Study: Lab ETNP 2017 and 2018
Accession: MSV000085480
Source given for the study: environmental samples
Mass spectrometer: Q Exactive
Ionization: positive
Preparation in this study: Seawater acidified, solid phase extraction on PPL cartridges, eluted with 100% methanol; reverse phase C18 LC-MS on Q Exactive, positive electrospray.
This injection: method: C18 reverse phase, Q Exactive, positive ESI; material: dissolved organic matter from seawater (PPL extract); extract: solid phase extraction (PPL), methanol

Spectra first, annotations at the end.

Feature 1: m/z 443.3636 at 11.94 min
159.092/9(C10H11N2+)  160.076/100(C10H10NO+)  177.102/53(C10H13N2O+)  310.311/6(C20H40NO+)  443.366/13(C28H47N2O2+ (precursor))
Feature 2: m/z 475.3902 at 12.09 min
80.050/32(C5H6N+)  85.101/2(C6H13+)  86.097/35(C5H12N+)  97.065/7(C6H9O+)  126.092/2(C7H12NO+)  130.086/12(C6H12NO2+)  131.890/2  132.102/5(C6H14NO2+)  137.880/2  140.107/2(C8H14NO+)  174.812/2  182.154/12(C11H20NO+)  185.200/2  197.763/2  254.130/2  261.197/2(C16H25N2O+)  283.698/2  475.390/100(C29H51N2O3+ (precursor))
Feature 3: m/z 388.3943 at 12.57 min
91.054/43(C7H7+)  296.332/26(C20H42N+ (C7H8 lost))  388.394/100(C27H50N+ (precursor))
Feature 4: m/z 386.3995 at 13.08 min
81.070/10(C6H9+)  83.086/5(C6H11+)  95.086/14(C7H11+)  97.101/5(C7H13+)  109.101/7(C8H13+)  111.117/3  324.363/4  338.378/18(C23H48N+ (CH4O2 lost))  350.378/14(C24H48N+ (2 H2O lost))  368.389/100(C24H50NO+ (H2O lost))  386.400/29(C24H52NO2+ (precursor))

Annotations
1 (443.3636): Likely formula C28H46N2O2 ([M+H]+, ion C28H47N2O2+).
2 (475.3902): Likely formula C29H51N2O3 ([M]+, ion C29H51N2O3+).
3 (388.3943): Ion formula C27H50N+; adduct and structure open.
4 (386.3995): Likely formula C24H51NO2 ([M+H]+, ion C24H52NO2+).
